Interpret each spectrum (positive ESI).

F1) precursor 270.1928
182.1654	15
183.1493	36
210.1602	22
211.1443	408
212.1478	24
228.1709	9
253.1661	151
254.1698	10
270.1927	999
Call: C12H24N5O2+; most likely C12H23N5O2 as [M+H]+. No structure assigned. Class: Carboxylic acids and derivatives. It comes off at 45 s.
Peaks: 183.1493 C10H19N2O+ (loss of C2H5N3O); 210.1602 C11H20N3O+ (loss of CH4N2O); 211.1443 C11H19N2O2+ (loss of CH5N3); 253.1661 C12H21N4O2+ (loss of NH3); 270.1927 precursor
Ranked candidates for C12H23N5O2 [M+H]+: cyclo(L-Leu-Arg), CC(C)CC1NC(=O)C(CCCNC(=N)N)NC1=O: 0.42; CCC(C)C1NC(=O)C(CCCNC(=N)N)NC1=O (in silico): 0.04; none of these: 0.54

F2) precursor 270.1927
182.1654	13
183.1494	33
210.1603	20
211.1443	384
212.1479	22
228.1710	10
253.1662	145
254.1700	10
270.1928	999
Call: C12H24N5O2+; most likely C12H23N5O2 as [M+H]+. No structure assigned. Class: Carboxylic acids and derivatives. It comes off at 50 s.
Peaks: 183.1494 C10H19N2O+ (loss of C2H5N3O); 210.1603 C11H20N3O+ (loss of CH4N2O); 211.1443 C11H19N2O2+ (loss of CH5N3); 253.1662 C12H21N4O2+ (loss of NH3); 270.1928 precursor
Ranked candidates for C12H23N5O2 [M+H]+: cyclo(L-Leu-Arg), CC(C)CC1NC(=O)C(CCCNC(=N)N)NC1=O: 0.43; CCC(C)C1NC(=O)C(CCCNC(=N)N)NC1=O (in silico): 0.04; none of these: 0.53

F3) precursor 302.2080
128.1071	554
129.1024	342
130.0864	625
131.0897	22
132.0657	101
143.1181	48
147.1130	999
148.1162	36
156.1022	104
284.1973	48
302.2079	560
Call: C14H28N3O4+; most likely C14H27N3O4 as [M+H]+. No structure assigned. It comes off at 45 s.
Peaks: 128.1071 C7H14NO+ (loss of C7H14N2O3); 129.1024 C6H13N2O+ (loss of C8H15NO3); 130.0864 C6H12NO2+ (loss of C8H16N2O2); 132.0657 C5H10NO3+ (loss of C9H18N2O); 143.1181 C7H15N2O+ (loss of C7H13NO3); 147.1130 C6H15N2O2+ (loss of C8H13NO2); 156.1022 C8H14NO2+ (loss of C6H14N2O2); 284.1973 C14H26N3O3+ (loss of H2O); 302.2079 precursor

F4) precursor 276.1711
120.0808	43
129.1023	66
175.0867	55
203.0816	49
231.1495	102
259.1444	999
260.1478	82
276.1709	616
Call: C15H22N3O2+; most likely C15H21N3O2 as [M+H]+. No structure assigned. Class: Carboxylic acids and derivatives. It comes off at 36 s.
Peaks: 120.0808 C8H10N+ (loss of C7H12N2O2); 129.1023 C6H13N2O+ (loss of C9H9NO); 175.0867 C10H11N2O+ (loss of C5H11NO); 203.0816 C11H11N2O2+ (loss of C4H11N); 231.1495 C14H19N2O+ (loss of CH3NO); 259.1444 C15H19N2O2+ (loss of NH3); 276.1709 precursor
Ranked candidates for C15H21N3O2 [M+H]+: 3-(4-aminobutyl)-6-benzylpiperazine-2,5-dione, NCCCCC1NC(=O)C(Cc2ccccc2)NC1=O: 0.39; none of these: 0.61

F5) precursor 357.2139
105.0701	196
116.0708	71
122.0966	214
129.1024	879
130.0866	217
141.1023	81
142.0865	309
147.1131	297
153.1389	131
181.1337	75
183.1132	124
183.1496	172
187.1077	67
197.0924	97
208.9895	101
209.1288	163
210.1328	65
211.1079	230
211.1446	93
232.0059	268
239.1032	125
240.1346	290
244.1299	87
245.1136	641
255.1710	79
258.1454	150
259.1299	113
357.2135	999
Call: C16H29N4O5+; most likely C16H28N4O5 as [M+H]+. No structure assigned. It comes off at 39 s.
Peaks: 105.0701 C8H9+; 116.0708 C5H10NO2+; 122.0966 C8H12N+; 129.1024 C6H13N2O+; 130.0866 C6H12NO2+; 141.1023 C7H13N2O+; 142.0865 C7H12NO2+; 147.1131 C6H15N2O2+; 153.1389 C9H17N2+; 181.1337 C10H17N2O+ (loss of C6H12N2O4); 183.1132 C9H15N2O2+ (loss of C7H14N2O3); 183.1496 C10H19N2O+ (loss of C6H10N2O4); 187.1077 C8H15N2O3+ (loss of C8H14N2O2); 197.0924 C9H13N2O3+ (loss of C7H16N2O2); 209.1288 C11H17N2O2+ (loss of C5H12N2O3); 211.1079 C10H15N2O3+ (loss of C6H14N2O2); 211.1446 C11H19N2O2+ (loss of C5H10N2O3); 239.1032 C11H15N2O4+ (loss of C5H14N2O); 240.1346 C11H18N3O3+ (loss of C5H11NO2); 244.1299 C10H18N3O4+ (loss of C6H11NO); 245.1136 C10H17N2O5+ (loss of C6H12N2); 255.1710 C13H23N2O3+ (loss of C3H6N2O2); 258.1454 C11H20N3O4+ (loss of C5H9NO); 259.1299 C11H19N2O5+ (loss of C5H10N2); 357.2135 precursor

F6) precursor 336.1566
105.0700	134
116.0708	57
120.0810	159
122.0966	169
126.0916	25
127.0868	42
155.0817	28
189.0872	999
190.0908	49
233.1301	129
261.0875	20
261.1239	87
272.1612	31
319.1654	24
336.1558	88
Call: C16H22N3O5+; most likely C16H21N3O5 as [M+H]+. No structure assigned. It comes off at 39 s.
Peaks: 105.0700 C8H9+; 116.0708 C5H10NO2+; 120.0810 C8H10N+; 122.0966 C8H12N+; 127.0868 C6H11N2O+; 189.0872 C7H13N2O4+ (loss of C9H9NO); 261.1239 C14H17N2O3+ (loss of C2H5NO2); 336.1558 precursor
Ranked candidates for C16H21N3O5 [M+H]+: NC(Cc1ccccc1)C(=O)N1CC(O)CC1C(=O)NCC(=O)O (in silico): 0.11; none of these: 0.89

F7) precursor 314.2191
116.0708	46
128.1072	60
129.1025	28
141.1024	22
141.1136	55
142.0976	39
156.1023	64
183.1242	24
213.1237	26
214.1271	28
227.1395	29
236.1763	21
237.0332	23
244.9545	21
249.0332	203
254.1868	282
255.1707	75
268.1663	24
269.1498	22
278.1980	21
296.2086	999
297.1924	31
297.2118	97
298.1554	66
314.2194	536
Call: C14H28N5O3+; most likely C14H27N5O3 as [M+H]+. No structure assigned. Class: Carboxylic acids and derivatives. It comes off at 56 s.
Peaks: 116.0708 C5H10NO2+ (loss of C9H18N4O); 128.1072 C7H14NO+ (loss of C7H14N4O2); 141.1136 C6H13N4+ (loss of C8H15NO3); 156.1023 C8H14NO2+ (loss of C6H14N4O); 254.1868 C13H24N3O2+ (loss of CH4N2O); 255.1707 C13H23N2O3+ (loss of CH5N3); 296.2086 C14H26N5O2+ (loss of H2O); 314.2194 precursor
Ranked candidates for C14H27N5O3 [M+H]+: Acetyl-leucyl-argininal, CC(=O)NC(CC(C)C)C(=O)NC(C=O)CCCNC(=N)N: 0.25; none of these: 0.75

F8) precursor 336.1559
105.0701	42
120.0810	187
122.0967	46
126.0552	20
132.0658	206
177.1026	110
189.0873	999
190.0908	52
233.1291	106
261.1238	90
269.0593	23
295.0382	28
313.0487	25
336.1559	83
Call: C16H22N3O5+; most likely C16H21N3O5 as [M+H]+. No structure assigned. Class: Carboxylic acids and derivatives. It comes off at 49 s.
Peaks: 105.0701 C8H9+; 120.0810 C8H10N+; 122.0967 C8H12N+; 132.0658 C5H10NO3+; 177.1026 C10H13N2O+ (loss of C6H9NO4); 189.0873 C7H13N2O4+ (loss of C9H9NO); 233.1291 C13H17N2O2+ (loss of C3H5NO3); 261.1238 C14H17N2O3+ (loss of C2H5NO2); 336.1559 precursor
Ranked candidates for C16H21N3O5 [M+H]+: NC(Cc1ccccc1)C(=O)NCC(=O)N1CC(O)CC1C(=O)O (in silico): 0.14; NC(Cc1ccccc1)C(=O)N1CC(O)CC1C(=O)NCC(=O)O (in silico): 0.06; none of these: 0.80

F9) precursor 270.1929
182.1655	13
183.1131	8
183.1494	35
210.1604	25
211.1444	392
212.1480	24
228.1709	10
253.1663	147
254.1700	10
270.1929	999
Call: C12H24N5O2+; most likely C12H23N5O2 as [M+H]+. No structure assigned. Class: Carboxylic acids and derivatives. It comes off at 55 s.
Peaks: 183.1494 C10H19N2O+ (loss of C2H5N3O); 210.1604 C11H20N3O+ (loss of CH4N2O); 211.1444 C11H19N2O2+ (loss of CH5N3); 253.1663 C12H21N4O2+ (loss of NH3); 270.1929 precursor
Ranked candidates for C12H23N5O2 [M+H]+: cyclo(L-Leu-Arg), CC(C)CC1NC(=O)C(CCCNC(=N)N)NC1=O: 0.43; CCC(C)C1NC(=O)C(CCCNC(=N)N)NC1=O (in silico): 0.04; none of these: 0.53

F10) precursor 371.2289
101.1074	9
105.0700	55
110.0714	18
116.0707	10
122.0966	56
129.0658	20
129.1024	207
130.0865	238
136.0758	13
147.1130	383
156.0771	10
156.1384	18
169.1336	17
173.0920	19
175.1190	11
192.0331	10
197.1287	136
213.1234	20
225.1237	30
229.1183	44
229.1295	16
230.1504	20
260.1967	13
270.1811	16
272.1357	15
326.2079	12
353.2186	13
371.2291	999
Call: C17H31N4O5+; most likely C17H30N4O5 as [M+H]+. No structure assigned. Class: Polypeptides. It comes off at 42 s.
Peaks: 105.0700 C8H9+; 110.0714 C5H8N3+; 122.0966 C8H12N+; 129.0658 C5H9N2O2+; 129.1024 C6H13N2O+; 130.0865 C6H12NO2+; 147.1130 C6H15N2O2+; 156.1384 C9H18NO+; 169.1336 C9H17N2O+; 173.0920 C7H13N2O3+ (loss of C10H18N2O2); 197.1287 C10H17N2O2+ (loss of C7H14N2O3); 213.1234 C10H17N2O3+ (loss of C7H14N2O2); 225.1237 C11H17N2O3+ (loss of C6H14N2O2); 229.1183 C10H17N2O4+ (loss of C7H14N2O); 229.1295 C9H17N4O3+ (loss of C8H14O2); 230.1504 C10H20N3O3+ (loss of C7H11NO2); 270.1811 C13H24N3O3+ (loss of C4H7NO2); 371.2291 precursor
Ranked candidates for C17H30N4O5 [M+H]+: Pyroglutamylisoleucyllysine, CCC(C)C(NC(=O)C1CCC(=O)N1)C(=O)NC(CCCCN)C(=O)O: 0.24; PyroGlu-Leu-Lys, CC(C)CC(NC(=O)C1CCC(=O)N1)C(=O)NC(CCCCN)C(=O)O: 0.18; none of these: 0.58

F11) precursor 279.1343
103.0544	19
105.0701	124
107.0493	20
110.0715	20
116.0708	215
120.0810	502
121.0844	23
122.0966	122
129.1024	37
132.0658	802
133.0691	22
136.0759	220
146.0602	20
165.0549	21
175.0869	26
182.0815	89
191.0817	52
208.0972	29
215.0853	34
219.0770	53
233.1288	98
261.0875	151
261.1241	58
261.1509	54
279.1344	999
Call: C14H19N2O4+; most likely C14H18N2O4 as [M+H]+. No structure assigned. Class: Carboxylic acids and derivatives. It comes off at 38 s.
Peaks: 105.0701 C8H9+ (loss of C6H10N2O4); 116.0708 C5H10NO2+ (loss of C9H9NO2); 120.0810 C8H10N+ (loss of C6H9NO4); 122.0966 C8H12N+ (loss of C6H7NO4); 129.1024 C6H13N2O+ (loss of C8H6O3); 132.0658 C5H10NO3+ (loss of C9H9NO); 136.0759 C8H10NO+ (loss of C6H9NO3); 182.0815 C9H12NO3+ (loss of C5H7NO); 191.0817 C10H11N2O2+ (loss of C4H8O2); 219.0770 C11H11N2O3+ (loss of C3H8O); 233.1288 C13H17N2O2+ (loss of CH2O2); 261.1241 C14H17N2O3+ (loss of H2O); 279.1344 precursor
Ranked candidates for C14H18N2O4 [M+H]+: tyrosyl-proline, NC(Cc1ccc(O)cc1)C(=O)N1CCCC1C(=O)O: 0.13; NC(Cc1ccccc1)C(=O)N1CC(O)CC1C(=O)O: 0.11; none of these: 0.76

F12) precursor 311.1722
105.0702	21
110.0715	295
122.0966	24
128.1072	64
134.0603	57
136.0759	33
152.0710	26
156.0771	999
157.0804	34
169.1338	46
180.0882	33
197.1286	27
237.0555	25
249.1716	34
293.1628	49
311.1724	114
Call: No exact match. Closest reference: a known compound, CCCCC(=O)NC(Cc1c[nH]cn1)C(=O)O ([M+H]+ 240.1343), shifted by +71.0371 (+C3H5NO). Formula C14H22N4O4, [M+H]+. The link is tentative. It comes off at 46 s.
Peaks: 110.0715 C5H8N3+; 128.1072 C7H14NO+ (loss of C7H9N3O3); 136.0759 C8H10NO+ (loss of C6H13N3O3); 156.0771 C6H10N3O2+ (loss of C8H13NO2); 311.1724 precursor

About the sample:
Sample origin: Bacillus sp. OK061
Instrument: Q Exactive
Medium: R2A
Material: culture supernatant
Strain: Bacillus sp. OK061
Extract: methanol-water (1:1)
Method: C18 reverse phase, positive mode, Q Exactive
Study: Populus trees 153 microbial isolates
Accession: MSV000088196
